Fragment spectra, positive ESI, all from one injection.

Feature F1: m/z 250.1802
250.181,"8574" <C15H24NO2+ precursor>
219.214,"278"
158.118,"3633" <C8H16NO2+ (C7H8 lost)>
91.055,"10000" <C7H7+ (C8H17NO2 lost)>
58.066,"1190" <C3H8N+ (C12H16O2 lost)>
What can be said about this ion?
C15H24NO2+; most likely C15H24NO2 as [M]+. No structure assigned. (p = 0.91). It comes off at 2.3 min.
Structure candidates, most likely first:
- C[N+](C)(CCCCCC(=O)O)Cc1ccccc1 as [M]+ (in silico), p=0.21
- 8-(benzylamino)octanoic acid, O=C(O)CCCCCCCNCc1ccccc1 as [M+H]+, p=0.03
- something else, p=0.76

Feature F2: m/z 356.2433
303.317,"349"
217.873,"1552"
201.126,"230"
151.832,"231"
104.890,"217"
74.097,"10000" <C4H12N+>
57.070,"917" <C4H9+>
52.011,"230"
Annotation?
Composition C19H34NO5+; not identified further. (p = 0.99). It comes off at 5.8 min.

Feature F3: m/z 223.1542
195.149,"1775"
177.091,"706"
163.111,"975"
163.075,"505"
149.096,"566"
135.081,"715" <C9H11O+ (CH12O4 lost)>
107.071,"545" <C4H11O3+ (C6H12O2 lost)>
96.081,"1066"
89.060,"1013" <C4H9O2+ (C6H14O3 lost)>
59.050,"10000" <C3H7O+ (C7H16O4 lost)>
Annotation?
C10H23O5+; most likely C10H22O5 as [M+H]+. No structure assigned. (p = 0.94). It comes off at 2.5 min.

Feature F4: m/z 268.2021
250.108,"649"
226.191,"4814" <C12H24N3O+ (C2H2O lost)>
222.113,"571"
218.243,"588"
209.165,"1605" <C12H21N2O+ (C2H5NO lost)>
159.149,"3269" <C8H19N2O+ (C6H7NO lost)>
142.123,"2247" <C8H16NO+ (C6H10N2O lost)>
100.112,"10000" <C6H14N+ (C8H12N2O2 lost)>
83.086,"603" <C6H11+ (C8H15N3O2 lost)>
82.066,"771" <C5H8N+ (C9H18N2O2 lost)>
What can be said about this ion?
C14H26N3O2+; most likely C14H25N3O2 as [M+H]+. No structure assigned. (p = 0.96). It comes off at 3.5 min.

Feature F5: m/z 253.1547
253.155,"1616" <C13H21N2O3+ precursor>
236.128,"2057" <C13H18NO3+ (NH3 lost)>
128.071,"938" <C6H10NO2+ (C7H11NO lost)>
126.091,"4724" <C7H12NO+ (C6H9NO2 lost)>
123.044,"1383" <C7H7O2+ (C6H14N2O lost)>
114.092,"10000" <C6H12NO+ (C7H9NO2 lost)>
96.081,"4995" <C6H10N+ (C7H11NO3 lost)>
95.050,"813" <C6H7O+ (C7H14N2O2 lost)>
72.081,"756" <C4H10N+ (C9H11NO3 lost)>
69.070,"1110" <C5H9+ (C8H12N2O3 lost)>
Annotation?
Composition C13H21N2O3+; not identified further. (p = 0.99). It comes off at 2.7 min.

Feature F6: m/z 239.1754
239.175,"1163" <C13H23N2O2+ precursor>
221.165,"519" <C13H21N2O+ (H2O lost)>
210.149,"337"
112.112,"10000" <C7H14N+ (C6H9NO2 lost)>
100.112,"3523" <C6H14N+ (C7H9NO2 lost)>
83.086,"343"
58.066,"1906" <C3H8N+ (C10H15NO2 lost)>
55.055,"445" <C4H7+ (C9H16N2O2 lost)>
Annotation?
Composition C13H23N2O2+; not identified further. (p = 0.99). It comes off at 3.6 min.

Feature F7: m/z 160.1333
131.974,"3008"
125.096,"5371" <C8H13O+ (H2O + NH3 lost)>
113.964,"5493"
107.086,"2396" <C8H11+ (2 H2O + NH3 lost)>
100.113,"2183" <C6H14N+ (C2H4O2 lost)>
97.102,"10000" <C7H13+ (CH5NO2 lost)>
83.086,"7305" <C6H11+ (C2H7NO2 lost)>
79.055,"1989" <C6H7+ (C2H11NO2 lost)>
72.938,"2185"
55.055,"6880" <C4H7+ (C4H11NO2 lost)>
Which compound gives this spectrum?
Composition C8H18NO2+; not identified further. (p = 1.00). It comes off at 2.5 min.

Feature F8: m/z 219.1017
219.101,"2522" <C13H15O3+ precursor>
201.091,"5342" <C13H13O2+ (H2O lost)>
177.055,"1753" <C10H9O3+ (C3H6 lost)>
173.096,"10000" <C12H13O+ (CH2O2 lost)>
159.117,"1654"
159.081,"2250" <C11H11O+ (C2H4O2 lost)>
158.073,"1573" <C11H10O+•>
145.101,"2478" <C11H13+ (C2H2O3 lost)>
133.065,"3018" <C9H9O+ (C4H6O2 lost)>
107.050,"5806" <C7H7O+ (C6H8O2 lost)>
Best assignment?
Composition C13H15O3+; not identified further. (p = 1.00). It comes off at 5.7 min.

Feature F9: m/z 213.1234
213.124,"1515" <C10H17N2O3+ precursor>
196.097,"398"
195.114,"797" <C10H15N2O2+ (H2O lost)>
168.102,"586" <C9H14NO2+ (CH3NO lost)>
114.092,"10000" <C6H12NO+ (C4H5NO2 lost)>
100.040,"1064" <C4H6NO2+ (C6H11NO lost)>
97.065,"1022" <C6H9O+ (C4H8N2O2 lost)>
72.081,"1561" <C4H10N+ (C6H7NO3 lost)>
71.086,"1240" <C5H11+ (C5H6N2O3 lost)>
69.070,"1282" <C5H9+ (C5H8N2O3 lost)>
What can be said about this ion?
Composition C10H17N2O3+; not identified further. (p = 1.00). It comes off at 1.5 min.

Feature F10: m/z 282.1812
253.155,"2145" <C13H21N2O3+ (CH3N lost)>
236.128,"1973" <C13H18NO3+ (CH6N2 lost)>
224.128,"881" <C12H18NO3+ (C2H6N2 lost)>
223.144,"1321" <C12H19N2O2+ (C2H5NO lost)>
155.118,"1429" <C8H15N2O+ (C6H9NO2 lost)>
140.071,"849" <C7H10NO2+ (C7H14N2O lost)>
128.071,"1165" <C6H10NO2+ (C8H14N2O lost)>
126.091,"8545" <C7H12NO+ (C7H12N2O2 lost)>
114.092,"10000" <C6H12NO+ (C8H12N2O2 lost)>
96.081,"3621" <C6H10N+ (C8H14N2O3 lost)>
Annotation?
Ion formula probably C14H24N3O3+. (p = 0.80). It comes off at 2.7 min.

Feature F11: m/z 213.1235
213.124,"578" <C10H17N2O3+ precursor>
177.092,"359"
168.102,"453" <C9H14NO2+ (CH3NO lost)>
114.092,"10000" <C6H12NO+ (C4H5NO2 lost)>
107.086,"343"
100.040,"762" <C4H6NO2+ (C6H11NO lost)>
97.065,"908" <C6H9O+ (C4H8N2O2 lost)>
72.081,"1549" <C4H10N+ (C6H7NO3 lost)>
71.086,"1421" <C5H11+ (C5H6N2O3 lost)>
69.071,"1235" <C5H9+ (C5H8N2O3 lost)>
Annotation?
Composition C10H17N2O3+; not identified further. (p = 1.00). It comes off at 2.1 min.

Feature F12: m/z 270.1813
241.155,"2937" <C12H21N2O3+ (CH3N lost)>
224.128,"1219" <C12H18NO3+ (CH6N2 lost)>
206.117,"783" <C12H16NO2+ (CH8N2O lost)>
178.123,"314"
128.071,"4233" <C6H10NO2+ (C7H14N2O lost)>
114.092,"10000" <C6H12NO+ (C7H12N2O2 lost)>
111.044,"995" <C6H7O2+ (C7H17N3O lost)>
100.076,"1473" <C5H10NO+ (C8H14N2O2 lost)>
96.081,"1532" <C6H10N+ (C7H14N2O3 lost)>
69.071,"310"
Best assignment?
Composition C13H24N3O3+; not identified further. Another ion of the same compound would help confirm this. (p = 0.97). It comes off at 1.7 min.

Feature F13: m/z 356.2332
266.118,"847"
238.123,"988" <C16H16NO+ (C5H14N2O lost)>
220.257,"396"
181.065,"4009" <C13H9O+ (C8H21N3O lost)>
74.097,"10000" <C4H12N+>
57.071,"1000" <C4H9+>
Identity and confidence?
Formula only (level 4): C21H29N3O2, [M+H]+. It comes off at 5.7 min.

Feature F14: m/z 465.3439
465.344,"6216" <C25H45N4O4+ precursor>
447.332,"1108"
338.280,"1304" <C19H36N3O2+ (C6H9NO2 lost)>
238.191,"1516" <C13H24N3O+>
210.149,"4272" <C12H20NO2+>
209.165,"1326" <C12H21N2O+>
182.154,"2028" <C11H20NO+>
112.112,"10000" <C7H14N+>
100.113,"2837" <C6H14N+>
74.097,"1764" <C4H12N+>
Annotation?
Composition C25H45N4O4+; not identified further. (p = 0.97). It comes off at 4.9 min.

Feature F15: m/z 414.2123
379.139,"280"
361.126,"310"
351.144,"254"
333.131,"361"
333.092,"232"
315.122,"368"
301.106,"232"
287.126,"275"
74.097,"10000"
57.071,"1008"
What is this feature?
No annotation. It comes off at 3.9 min.

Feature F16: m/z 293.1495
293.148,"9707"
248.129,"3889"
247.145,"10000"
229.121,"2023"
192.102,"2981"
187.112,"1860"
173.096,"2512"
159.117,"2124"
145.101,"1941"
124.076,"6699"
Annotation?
Unassigned. It comes off at 4.0 min.

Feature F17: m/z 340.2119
340.213,"10000" <C18H30NO5+ precursor>
322.130,"368"
282.170,"1111" <C15H24NO4+ (C3H6O lost)>
276.089,"250"
264.160,"1304" <C15H22NO3+ (C3H8O2 lost)>
222.149,"251" <C13H20NO2+ (C5H10O3 lost)>
164.107,"238" <C10H14NO+ (C8H16O4 lost)>
107.086,"221" <C8H11+>
96.081,"219" <C6H10N+>
74.097,"995" <C4H12N+>
Identity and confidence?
Ion formula probably C18H30NO5+. (p = 0.76). It comes off at 2.4 min.

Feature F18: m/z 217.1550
217.155,"4170" <C10H21N2O3+ precursor>
199.144,"1526" <C10H19N2O2+ (H2O lost)>
182.118,"908" <C10H16NO2+ (H2O + NH3 lost)>
181.133,"353"
173.165,"415" <C9H21N2O+ (CO2 lost)>
117.139,"4004" <C6H17N2+ (C4H4O3 lost)>
100.112,"10000" <C6H14N+ (C4H7NO3 lost)>
100.040,"2223" <C4H6NO2+ (C6H15NO lost)>
83.086,"1461" <C6H11+ (C4H10N2O3 lost)>
55.055,"1041" <C4H7+ (C6H14N2O3 lost)>
What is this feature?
C10H21N2O3+; most likely C10H20N2O3 as [M+H]+. No structure assigned. Likely class: Fatty Acyls. (p = 0.99). It comes off at 0.8 min.
Structure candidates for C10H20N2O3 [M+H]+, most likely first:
- 4-(6-aminohexylamino)-4-oxobutanoic acid, NCCCCCCNC(=O)CCC(=O)O (in silico), p=0.17
- something else, p=0.83

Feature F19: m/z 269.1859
240.159,"928" <C13H22NO3+ (CH3N lost)>
208.133,"804" <C12H18NO2+ (C2H7NO lost)>
142.123,"2299" <C8H16NO+ (C6H9NO2 lost)>
128.071,"1573" <C6H10NO2+ (C8H15NO lost)>
125.096,"1014" <C8H13O+ (C6H12N2O2 lost)>
111.044,"734" <C6H7O2+ (C8H18N2O lost)>
110.097,"10000" <C7H12N+ (C7H13NO3 lost)>
100.112,"1727" <C6H14N+ (C8H11NO3 lost)>
100.076,"916" <C5H10NO+ (C9H15NO2 lost)>
98.097,"1956" <C6H12N+ (C8H13NO3 lost)>
Annotation?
Ion formula probably C14H25N2O3+. Another ion of the same compound would help confirm this. (p = 0.84). It comes off at 4.2 min.

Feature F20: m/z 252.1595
252.159,"10000" <C14H22NO3+ precursor>
234.150,"475" <C14H20NO2+ (H2O lost)>
234.112,"420"
220.096,"290"
206.081,"396"
192.138,"315" <C12H18NO+ (C2H4O2 lost)>
178.122,"305" <C11H16NO+ (C3H6O2 lost)>
178.086,"392" <C10H12NO2+ (C4H10O lost)>
165.115,"599" <C10H15NO+•>
107.086,"405" <C8H11+ (C6H11NO3 lost)>
Best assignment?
Composition C14H22NO3+; not identified further. (p = 0.99). It comes off at 1.7 min.

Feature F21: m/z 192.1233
174.091,"1679"
164.107,"1023"
160.097,"2533" <C7H14NO3+ (CH4O lost)>
146.096,"1755"
119.049,"1050"
118.086,"5624" <C5H12NO2+ (C3H6O2 lost)>
99.044,"1596" <C5H7O2+ (C3H11NO2 lost)>
98.060,"1473" <C5H8NO+ (C3H10O3 lost)>
84.045,"1071" <C4H6NO+ (C4H12O3 lost)>
74.061,"10000" <C3H8NO+ (C5H10O3 lost)>
What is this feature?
Composition C8H18NO4+; not identified further. (p = 1.00). It comes off at 0.8 min.
Structure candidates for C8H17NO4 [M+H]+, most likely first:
- 5-amino-4,6-dimethoxy-2-methyloxan-3-ol, COC1OC(C)C(O)C(OC)C1N, p=0.09
- 4-amino-2-methoxy-4,6-dimethyloxane-3,5-diol, COC1OC(C)C(O)C(C)(N)C1O (in silico), p=0.07
- 5-amino-2,3-dimethoxy-6-methyloxan-4-ol, COC1OC(C)C(N)C(O)C1OC, p=0.06
- 2-methoxy-6-methyl-4-(methylamino)oxane-3,5-diol, CNC1C(O)C(C)OC(OC)C1O (in silico), p=0.03
- something else, p=0.75

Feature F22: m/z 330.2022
269.186,"2571" <C14H25N2O3+ (CH3NO2 lost)>
210.149,"2418" <C12H20NO2+ (C3H8N2O3 lost)>
186.113,"1492" <C9H16NO3+ (C6H12N2O2 lost)>
159.149,"2021" <C8H19N2O+ (C7H9NO4 lost)>
142.123,"10000" <C8H16NO+ (C7H12N2O4 lost)>
126.091,"1859" <C7H12NO+>
100.113,"5308" <C6H14N+>
83.086,"1259" <C6H11+>
74.097,"1959" <C4H12N+>
72.045,"1807" <C3H6NO+>
Annotation?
Composition C15H28N3O5+; not identified further. (p = 1.00). It comes off at 2.6 min.

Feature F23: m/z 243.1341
221.028,"218"
214.108,"262"
196.098,"253"
186.113,"1125" <C9H16NO3+ (C2H3NO lost)>
178.086,"1392" <C10H12NO2+ (CH7NO2 lost)>
168.102,"223"
152.108,"308"
150.091,"1079" <C9H12NO+ (C2H7NO3 lost)>
111.045,"389"
86.061,"10000" <C4H8NO+ (C7H11NO3 lost)>
Best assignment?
Composition C11H19N2O4+; not identified further. Likely class: Carboxylic acids and derivatives. (p = 0.99). It comes off at 1.9 min.

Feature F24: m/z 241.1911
241.191,"2517" <C13H25N2O2+ precursor>
223.180,"1913" <C13H23N2O+ (H2O lost)>
206.118,"219"
114.128,"10000" <C7H16N+ (C6H9NO2 lost)>
114.092,"2849" <C6H12NO+ (C7H13NO lost)>
97.102,"1487" <C7H13+ (C6H12N2O2 lost)>
96.081,"667" <C6H10N+ (C7H15NO2 lost)>
72.081,"273"
69.071,"572" <C5H9+ (C8H16N2O2 lost)>
55.055,"1326" <C4H7+ (C9H18N2O2 lost)>
What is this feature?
Ion formula probably C13H25N2O2+. (p = 0.66). It comes off at 3.2 min.

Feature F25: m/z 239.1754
239.176,"1345" <C13H23N2O2+ precursor>
221.165,"558" <C13H21N2O+ (H2O lost)>
210.149,"300"
112.112,"10000" <C7H14N+ (C6H9NO2 lost)>
100.113,"3452" <C6H14N+ (C7H9NO2 lost)>
83.086,"382"
58.066,"1923" <C3H8N+ (C10H15NO2 lost)>
55.055,"412" <C4H7+ (C9H16N2O2 lost)>
What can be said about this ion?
Composition C13H23N2O2+; not identified further. (p = 0.99). It comes off at 2.4 min.

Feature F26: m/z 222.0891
204.100,"378"
204.079,"10000" <C9H15ClNO2+ (H2O lost)>
190.086,"557"
176.107,"376"
122.073,"574" <C5H13ClN+ (C4H4O3 lost)>
112.040,"361"
105.047,"369"
100.040,"5703" <C4H6NO2+ (C5H11ClO lost)>
72.045,"486" <C3H6NO+ (C6H11ClO2 lost)>
69.071,"3208" <C5H9+ (C4H8ClNO3 lost)>
Annotation?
C9H17ClNO3+; most likely C9H16ClNO3 as [M+H]+. No structure assigned. (p = 0.93). It comes off at 4.2 min.
Structure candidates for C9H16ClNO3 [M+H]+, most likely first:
- O=C(O)CCC(=O)NCCCCCCl (in silico), p=0.21
- something else, p=0.79

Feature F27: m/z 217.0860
217.083,"2008"
199.075,"1683" <C13H11O2+ (H2O lost)>
189.091,"10000" <C12H13O2+ (CO lost)>
171.117,"1487"
171.081,"9258" <C12H11O+ (CH2O2 lost)>
161.096,"2664" <C11H13O+ (C2O2 lost)>
161.060,"1433" <C10H9O2+ (C3H4O lost)>
157.101,"820"
147.081,"921" <C10H11O+ (C3H2O2 lost)>
143.086,"1367" <C11H11+ (C2H2O3 lost)>
Best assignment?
Composition C13H13O3+; not identified further. (p = 1.00). It comes off at 4.9 min.

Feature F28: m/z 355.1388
308.899,"2281"
210.149,"9712"
189.091,"2279" <C12H13O2+ (C5H10O6 lost)>
182.154,"5190"
128.071,"2917"
117.055,"10000" <C5H9O3+>
100.113,"2593"
89.060,"4792" <C4H9O2+>
74.097,"5801"
59.050,"4956" <C3H7O+>
Which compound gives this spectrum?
C17H23O8+; most likely C17H22O8 as [M+H]+. No structure assigned. (p = 0.94). It comes off at 3.3 min.

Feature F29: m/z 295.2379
295.238,"3538" <C17H31N2O2+ precursor>
227.175,"355"
209.165,"226"
168.175,"10000" <C11H22N+ (C6H9NO2 lost)>
166.159,"271"
100.112,"3743" <C6H14N+ (C11H17NO2 lost)>
98.097,"551" <C6H12N+ (C11H19NO2 lost)>
83.086,"669" <C6H11+>
69.070,"406" <C5H9+>
55.055,"427" <C4H7+>
Identity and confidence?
Composition C17H31N2O2+; not identified further. (p = 0.97). It comes off at 6.1 min.

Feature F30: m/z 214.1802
214.180,"10000" <C12H24NO2+ precursor>
196.133,"1135"
168.138,"1169"
149.941,"844"
146.118,"2169" <C7H16NO2+ (C5H8 lost)>
129.091,"2150" <C7H13O2+ (C5H11N lost)>
128.071,"874" <C6H10NO2+ (C6H14 lost)>
114.092,"2922" <C6H12NO+ (C6H12O lost)>
97.065,"1198" <C6H9O+ (C6H15NO lost)>
69.071,"4282" <C5H9+ (C7H15NO2 lost)>
Identity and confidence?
C12H24NO2+; most likely C12H23NO2 as [M+H]+. No structure assigned. (p = 0.97). It comes off at 2.6 min.

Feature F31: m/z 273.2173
273.218,"9619" <C14H29N2O3+ precursor>
210.148,"378"
131.154,"856" <C7H19N2+ (C7H10O3 lost)>
115.075,"417" <C6H11O2+ (C8H18N2O lost)>
114.128,"10000" <C7H16N+ (C7H13NO3 lost)>
111.044,"1240" <C6H7O2+ (C8H22N2O lost)>
100.113,"899" <C6H14N+ (C8H15NO3 lost)>
83.086,"300"
58.066,"335"
55.055,"392"
Annotation?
C14H29N2O3+; most likely C14H28N2O3 as [M+H]+. No structure assigned. (p = 0.98). It comes off at 2.2 min.
Structure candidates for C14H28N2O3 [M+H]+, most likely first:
- CNCCCCCCNC(=O)CCCCCC(=O)O (in silico), p=0.14
- something else, p=0.86

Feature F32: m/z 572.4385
499.348,"1707"
482.321,"903"
225.047,"740"
210.149,"3154" <C12H20NO2+>
209.165,"622" <C12H21N2O+>
129.091,"877" <C7H13O2+>
114.091,"1732" <C6H12NO+>
100.112,"825" <C6H14N+>
74.097,"10000" <C4H12N+>
57.071,"629" <C4H9+>
Annotation?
Composition C29H58N5O6+; not identified further. Another ion of the same compound would help confirm this. (p = 0.93). It comes off at 4.7 min.

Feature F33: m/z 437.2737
437.276,"10000" <C20H38N4NaO5+ precursor>
405.248,"9404" <C19H34N4NaO4+ (CH4O lost)>
391.148,"389"
373.130,"349"
355.118,"463"
327.125,"460"
271.098,"310"
239.108,"464"
93.070,"311"
74.097,"1388" <C4H12N+>
Annotation?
Composition C20H38N4NaO5+; not identified further. Another ion of the same compound would help confirm this. (p = 0.91). It comes off at 3.2 min.

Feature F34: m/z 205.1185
205.122,"2264"
187.076,"1324"
159.117,"1545"
159.080,"752"
145.101,"1066"
129.115,"3403"
100.076,"1343" <C5H10NO+ (C3H7NO3 lost)>
86.061,"10000" <C4H8NO+ (C4H9NO3 lost)>
72.045,"8843" <C3H6NO+ (C5H11NO3 lost)>
59.037,"3943"
What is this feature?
C8H17N2O4+; most likely C8H16N2O4 as [M+H]+. No structure assigned. (p = 0.96). It comes off at 5.8 min.
Structure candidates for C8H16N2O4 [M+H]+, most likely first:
- (8-amino-8-oxooctyl) nitrate, NC(=O)CCCCCCCO[N+](=O)[O-], p=0.37
- something else, p=0.63

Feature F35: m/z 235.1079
235.108,"10000" <C12H15N2O3+ precursor>
221.047,"473"
217.135,"403"
217.097,"7627" <C12H13N2O2+ (H2O lost)>
211.931,"322"
203.081,"1149" <C11H11N2O2+ (CH4O lost)>
191.118,"903" <C11H15N2O+ (CO2 lost)>
189.104,"709"
131.974,"1555"
113.964,"2654"
What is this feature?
Composition C12H15N2O3+; not identified further. (p = 0.95). It comes off at 1.5 min.

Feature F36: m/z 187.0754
187.075,"10000" <C12H11O2+ precursor>
181.951,"1152"
159.117,"878"
159.080,"1959" <C11H11O+ (CO lost)>
159.044,"8096" <C10H7O2+ (C2H4 lost)>
131.086,"1552" <C10H11+ (C2O2 lost)>
128.951,"797"
123.945,"760"
115.054,"808" <C9H7+ (C3H4O2 lost)>
55.935,"2032"
Which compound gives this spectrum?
Composition C12H11O2+; not identified further. (p = 0.94). It comes off at 5.8 min.

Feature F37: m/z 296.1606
296.160,"10000" <C14H22N3O4+ precursor>
278.149,"200"
278.103,"160"
250.107,"237" <C13H16NO4+ (CH6N2 lost)>
232.097,"139" <C13H14NO3+ (CH8N2O lost)>
162.103,"3098" <C9H12N3+ (C5H10O4 lost)>
161.095,"144"
74.097,"1882" <C4H12N+>
57.070,"169" <C4H9+>
57.034,"109"
Best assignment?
Ion formula probably C14H22N3O4+. Another ion of the same compound would help confirm this. (p = 0.63). It comes off at 2.4 min.

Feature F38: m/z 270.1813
241.155,"2279" <C12H21N2O3+ (CH3N lost)>
224.128,"1176" <C12H18NO3+ (CH6N2 lost)>
206.118,"799" <C12H16NO2+ (CH8N2O lost)>
178.123,"311"
128.071,"3765" <C6H10NO2+ (C7H14N2O lost)>
114.092,"10000" <C6H12NO+ (C7H12N2O2 lost)>
111.044,"981" <C6H7O2+ (C7H17N3O lost)>
100.076,"1533" <C5H10NO+ (C8H14N2O2 lost)>
96.081,"1416" <C6H10N+ (C7H14N2O3 lost)>
72.081,"266"
What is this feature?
Composition C13H24N3O3+; not identified further. Another ion of the same compound would help confirm this. (p = 0.96). It comes off at 2.1 min.

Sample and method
Source given for the study: environmental samples
MS platform: Q Exactive
Study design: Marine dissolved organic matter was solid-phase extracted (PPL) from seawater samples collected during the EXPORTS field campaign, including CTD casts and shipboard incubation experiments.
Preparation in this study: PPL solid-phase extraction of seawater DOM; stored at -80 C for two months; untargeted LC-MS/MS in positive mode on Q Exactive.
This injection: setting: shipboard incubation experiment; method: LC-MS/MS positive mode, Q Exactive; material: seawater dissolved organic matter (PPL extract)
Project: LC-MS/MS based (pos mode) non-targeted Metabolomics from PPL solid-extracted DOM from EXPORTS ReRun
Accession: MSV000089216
